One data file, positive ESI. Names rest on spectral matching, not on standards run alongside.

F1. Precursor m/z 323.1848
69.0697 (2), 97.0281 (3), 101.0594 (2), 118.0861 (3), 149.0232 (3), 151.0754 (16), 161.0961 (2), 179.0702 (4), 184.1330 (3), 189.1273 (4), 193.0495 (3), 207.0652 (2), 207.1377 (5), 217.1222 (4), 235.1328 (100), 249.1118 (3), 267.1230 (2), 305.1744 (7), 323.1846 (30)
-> Composition C18H27O5+; not identified further. Retention 623 s.
Peak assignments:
151.0754: C9H11O2+ (C9H16O3 lost)
189.1273: C13H17O+ (C5H10O4 lost)
207.1377: C13H19O2+ (C5H8O3 lost)
235.1328: C14H19O3+ (C4H8O2 lost)
305.1744: C18H25O4+ (H2O lost)
323.1846: precursor

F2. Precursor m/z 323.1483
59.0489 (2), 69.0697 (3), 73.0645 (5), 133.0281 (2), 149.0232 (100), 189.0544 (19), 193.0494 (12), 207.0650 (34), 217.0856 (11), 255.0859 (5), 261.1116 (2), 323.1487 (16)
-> Composition C17H23O6+; not identified further. Likely class: Benzene and substituted derivatives. Retention 648 s.
Peak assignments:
73.0645: C4H9O+
149.0232: C8H5O3+ (C9H18O3 lost)
189.0544: C11H9O3+ (C6H14O3 lost)
193.0494: C10H9O4+ (C7H14O2 lost)
207.0650: C11H11O4+ (C6H12O2 lost)
217.0856: C13H13O3+ (C4H10O3 lost)
255.0859: C12H15O6+ (C5H8 lost)
323.1487: precursor

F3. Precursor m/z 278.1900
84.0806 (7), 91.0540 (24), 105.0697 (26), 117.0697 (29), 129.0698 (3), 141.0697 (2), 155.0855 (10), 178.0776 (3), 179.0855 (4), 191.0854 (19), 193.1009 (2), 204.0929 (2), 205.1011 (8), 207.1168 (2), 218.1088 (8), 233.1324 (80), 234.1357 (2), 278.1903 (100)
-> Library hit: Amitriptyline; C20H23N; [M+H]+; CN(C)CCC=C1c2ccccc2CCc2ccccc21. Class: Benzenoids / Dibenzocycloheptenes. Retention 605 s.
Peak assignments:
84.0806: C5H10N+ (C15H14 lost)
91.0540: C7H7+ benzyl/tropylium
105.0697: C8H9+ (C12H15N lost)
117.0697: C9H9+ (C11H15N lost)
129.0698: C10H9+ (C10H15N lost)
141.0697: C11H9+ (C9H15N lost)
155.0855: C12H11+ (C8H13N lost)
179.0855: C14H11+ (C6H13N lost)
191.0854: C15H11+ (C5H13N lost)
193.1009: C15H13+ (C5H11N lost)
205.1011: C16H13+ (C4H11N lost)
207.1168: C16H15+ (C4H9N lost)
233.1324: C18H17+ (C2H7N lost)
278.1903: precursor

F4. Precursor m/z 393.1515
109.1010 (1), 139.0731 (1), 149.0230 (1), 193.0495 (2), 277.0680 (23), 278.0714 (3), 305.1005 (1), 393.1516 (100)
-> C18H26NaO8+; most likely C18H26O8 as [M+Na]+. No structure assigned. Likely class: Benzene and substituted derivatives. Retention 612 s.
Peak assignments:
109.1010: C8H13+
139.0731: C6H12NaO2+
193.0495: C10H9O4+
277.0680: C12H14NaO6+ (C6H12O2 lost)
393.1516: precursor

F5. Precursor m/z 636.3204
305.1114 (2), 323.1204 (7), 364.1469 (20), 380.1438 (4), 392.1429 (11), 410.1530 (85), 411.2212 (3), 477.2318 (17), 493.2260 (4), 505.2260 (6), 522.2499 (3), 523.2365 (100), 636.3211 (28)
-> Not annotated. Retention 630 s.

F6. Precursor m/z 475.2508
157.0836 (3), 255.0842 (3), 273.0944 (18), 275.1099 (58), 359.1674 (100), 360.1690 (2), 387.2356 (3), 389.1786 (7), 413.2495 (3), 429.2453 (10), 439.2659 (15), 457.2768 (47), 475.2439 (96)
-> No annotation. Retention 607 s.

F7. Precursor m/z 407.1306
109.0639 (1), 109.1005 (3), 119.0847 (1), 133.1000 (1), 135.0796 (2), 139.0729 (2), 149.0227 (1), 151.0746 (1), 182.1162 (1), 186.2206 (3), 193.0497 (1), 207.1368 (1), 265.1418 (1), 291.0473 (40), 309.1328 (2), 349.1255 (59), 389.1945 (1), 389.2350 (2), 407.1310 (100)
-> C18H24NaO9+; most likely C18H24O9 as [M+Na]+. No structure assigned. Likely class: Benzene and substituted derivatives. Retention 629 s.
Peak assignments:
109.1005: C8H13+
291.0473: C12H12NaO7+ (C6H12O2 lost)
349.1255: C16H22NaO7+ (C2H2O2 lost)
407.1310: precursor

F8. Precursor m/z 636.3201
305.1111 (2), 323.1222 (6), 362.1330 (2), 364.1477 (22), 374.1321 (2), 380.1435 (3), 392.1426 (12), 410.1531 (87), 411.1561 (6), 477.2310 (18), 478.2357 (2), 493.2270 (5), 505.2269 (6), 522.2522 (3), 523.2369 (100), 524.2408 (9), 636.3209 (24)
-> Unknown. Retention 628 s.

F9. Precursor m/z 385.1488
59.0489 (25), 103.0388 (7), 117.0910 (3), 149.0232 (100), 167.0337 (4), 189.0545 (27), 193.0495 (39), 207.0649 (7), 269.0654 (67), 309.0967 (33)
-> C18H25O9+; most likely C18H24O9 as [M+H]+. No structure assigned. Likely class: Benzene and substituted derivatives. Retention 629 s.
Peak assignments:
59.0489: C3H7O+
103.0388: C4H7O3+
149.0232: C8H5O3+
189.0545: C11H9O3+ (C7H16O6 lost)
193.0495: C10H9O4+ (C8H16O5 lost)
207.0649: C11H11O4+ (C7H14O5 lost)
269.0654: C12H13O7+ (C6H12O2 lost)
309.0967: C15H17O7+ (C3H8O2 lost)

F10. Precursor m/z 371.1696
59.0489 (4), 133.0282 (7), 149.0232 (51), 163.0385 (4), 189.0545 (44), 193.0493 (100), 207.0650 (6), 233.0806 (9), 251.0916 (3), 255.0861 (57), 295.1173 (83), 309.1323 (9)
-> C18H27O8+; most likely C18H26O8 as [M+H]+. No structure assigned. Likely class: Benzene and substituted derivatives. Retention 601 s.
Peak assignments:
133.0282: C8H5O2+
149.0232: C8H5O3+
189.0545: C11H9O3+ (C7H18O5 lost)
193.0493: C10H9O4+ (C8H18O4 lost)
207.0650: C11H11O4+ (C7H16O4 lost)
255.0861: C12H15O6+ (C6H12O2 lost)
295.1173: C15H19O6+ (C3H8O2 lost)
309.1323: C16H21O6+ (C2H6O2 lost)

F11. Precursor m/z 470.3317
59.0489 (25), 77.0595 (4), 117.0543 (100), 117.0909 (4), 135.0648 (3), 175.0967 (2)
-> C22H48NO9+; most likely C22H44O9 as [M+NH4]+. No structure assigned. Retention 642 s.
Peak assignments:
59.0489: C3H7O+
117.0543: C5H9O3+

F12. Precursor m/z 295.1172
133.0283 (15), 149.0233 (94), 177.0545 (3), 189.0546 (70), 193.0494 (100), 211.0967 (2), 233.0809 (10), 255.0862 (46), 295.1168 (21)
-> Composition C15H19O6+; not identified further. Likely class: Benzene and substituted derivatives. Retention 599 s.
Peak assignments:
133.0283: C8H5O2+ (C7H14O4 lost)
149.0233: C8H5O3+ (C7H14O3 lost)
189.0546: C11H9O3+ (C4H10O3 lost)
193.0494: C10H9O4+ (C5H10O2 lost)
233.0809: C13H13O4+ (C2H6O2 lost)
255.0862: C12H15O6+ (C3H4 lost)
295.1168: precursor

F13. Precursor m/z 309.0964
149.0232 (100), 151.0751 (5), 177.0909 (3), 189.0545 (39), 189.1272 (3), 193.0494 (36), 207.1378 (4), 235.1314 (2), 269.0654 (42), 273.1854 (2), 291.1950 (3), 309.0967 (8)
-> Composition C15H17O7+; not identified further. Retention 631 s.
Peak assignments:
149.0232: C8H5O3+ (C7H12O4 lost)
151.0751: C9H11O2+ (C6H6O5 lost)
189.0545: C11H9O3+ (C4H8O4 lost)
193.0494: C10H9O4+ (C5H8O3 lost)
269.0654: C12H13O7+ (C3H4 lost)
309.0967: precursor

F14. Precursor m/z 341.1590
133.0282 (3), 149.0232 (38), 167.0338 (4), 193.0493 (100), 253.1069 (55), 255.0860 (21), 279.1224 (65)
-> C17H25O7+; most likely C17H24O7 as [M+H]+. No structure assigned. Likely class: Benzene and substituted derivatives. Retention 649 s.
Peak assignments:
149.0232: C8H5O3+ (C9H20O4 lost)
167.0338: C8H7O4+ (C9H18O3 lost)
193.0493: C10H9O4+ (C7H16O3 lost)
253.1069: C13H17O5+ (C4H8O2 lost)
255.0860: C12H15O6+ (C5H10O lost)
279.1224: C15H19O5+ (C2H6O2 lost)

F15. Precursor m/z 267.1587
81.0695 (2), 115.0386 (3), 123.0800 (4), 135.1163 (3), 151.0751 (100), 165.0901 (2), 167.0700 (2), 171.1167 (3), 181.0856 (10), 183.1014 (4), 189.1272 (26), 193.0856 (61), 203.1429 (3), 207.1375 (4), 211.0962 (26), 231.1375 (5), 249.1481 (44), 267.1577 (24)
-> Composition C15H23O4+; not identified further. Retention 631 s.
Peak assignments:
151.0751: C9H11O2+ (C6H12O2 lost)
181.0856: C10H13O3+ (C5H10O lost)
183.1014: C10H15O3+ (C5H8O lost)
189.1272: C13H17O+ (C2H6O3 lost)
193.0856: C11H13O3+ (C4H10O lost)
207.1375: C13H19O2+ (C2H4O2 lost)
211.0962: C11H15O4+ (C4H8 lost)
231.1375: C15H19O2+ (2 H2O lost)
249.1481: C15H21O3+ (H2O lost)
267.1577: precursor

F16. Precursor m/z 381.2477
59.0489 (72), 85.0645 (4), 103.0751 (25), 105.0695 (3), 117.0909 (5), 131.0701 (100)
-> C18H37O8+; most likely C18H36O8 as [M+H]+. No structure assigned. Likely class: Organooxygen compounds. Retention 621 s.
Peak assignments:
59.0489: C3H7O+
103.0751: C5H11O2+
117.0909: C6H13O2+
131.0701: C6H11O3+
Chance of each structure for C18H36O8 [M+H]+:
0.18 CC(O)COC(C)COC(C)COC(C)COC(C)COC(C)C(=O)O (in silico)
0.05 CC(O)COC(C)COC(C)COC(C)C(=O)OC(C)COC(C)CO
0.03 CC(O)COC(C)COC(C)COC(C)COC(C)COCCC(=O)O
0.74 other

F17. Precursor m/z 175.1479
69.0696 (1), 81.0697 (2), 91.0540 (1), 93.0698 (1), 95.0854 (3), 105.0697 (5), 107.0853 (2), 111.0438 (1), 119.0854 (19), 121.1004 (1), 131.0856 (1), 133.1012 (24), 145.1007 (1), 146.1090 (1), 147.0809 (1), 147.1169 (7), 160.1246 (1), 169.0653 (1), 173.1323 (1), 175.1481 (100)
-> Composition C13H19+; not identified further. Retention 627 s.
Peak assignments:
69.0696: C5H9+ (C8H10 lost)
81.0697: C6H9+ (C7H10 lost)
91.0540: C7H7+ (C6H12 lost)
95.0854: C7H11+ (C6H8 lost)
105.0697: C8H9+ (C5H10 lost)
107.0853: C8H11+ (C5H8 lost)
119.0854: C9H11+ (C4H8 lost)
133.1012: C10H13+ (C3H6 lost)
147.1169: C11H15+ (C2H4 lost)
175.1481: precursor

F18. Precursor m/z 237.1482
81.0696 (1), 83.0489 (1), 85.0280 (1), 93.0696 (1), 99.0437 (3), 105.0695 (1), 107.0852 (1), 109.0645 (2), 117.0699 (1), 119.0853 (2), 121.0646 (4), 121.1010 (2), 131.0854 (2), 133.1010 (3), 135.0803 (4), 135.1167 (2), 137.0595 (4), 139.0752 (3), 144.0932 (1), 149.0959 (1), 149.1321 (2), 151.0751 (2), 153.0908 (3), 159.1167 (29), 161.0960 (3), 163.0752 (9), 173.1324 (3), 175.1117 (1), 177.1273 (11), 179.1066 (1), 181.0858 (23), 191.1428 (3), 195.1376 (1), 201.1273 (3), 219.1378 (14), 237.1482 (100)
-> C14H21O3+; most likely C14H20O3 as [M+H]+. No structure assigned. Retention 603 s.
Peak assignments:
83.0489: C5H7O+ (C9H14O2 lost)
85.0280: C4H5O2+ (C10H16O lost)
93.0696: C7H9+ (C7H12O3 lost)
99.0437: C5H7O2+ (C9H14O lost)
107.0852: C8H11+ (C6H10O3 lost)
109.0645: C7H9O+ (C7H12O2 lost)
119.0853: C9H11+ (C5H10O3 lost)
121.0646: C8H9O+ (C6H12O2 lost)
121.1010: C9H13+ (C5H8O3 lost)
131.0854: C10H11+ (C4H10O3 lost)
133.1010: C10H13+ (C4H8O3 lost)
135.0803: C9H11O+ (C5H10O2 lost)
135.1167: C10H15+ (C4H6O3 lost)
137.0595: C8H9O2+ (C6H12O lost)
139.0752: C8H11O2+ (C6H10O lost)
149.0959: C10H13O+ (C4H8O2 lost)
149.1321: C11H17+ (C3H4O3 lost)
151.0751: C9H11O2+ (C5H10O lost)
153.0908: C9H13O2+ (C5H8O lost)
159.1167: C12H15+ (C2H6O3 lost)
161.0960: C11H13O+ (C3H8O2 lost)
163.0752: C10H11O2+ (C4H10O lost)
173.1324: C13H17+ (CH2O2 + H2O lost)
177.1273: C12H17O+ (C2H4O2 lost)
181.0858: C10H13O3+ (C4H8 lost)
191.1428: C13H19O+ (CH2O2 lost)
201.1273: C14H17O+ (2 H2O lost)
219.1378: C14H19O2+ (H2O lost)
237.1482: precursor

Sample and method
Source given for the study: environmental samples
MS platform: Q Exactive
Preparation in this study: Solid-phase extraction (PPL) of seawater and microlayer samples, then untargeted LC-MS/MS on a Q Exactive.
Setting: seaspray mesocosm
Material: filter
Extract: solid-phase extraction (PPL)
Data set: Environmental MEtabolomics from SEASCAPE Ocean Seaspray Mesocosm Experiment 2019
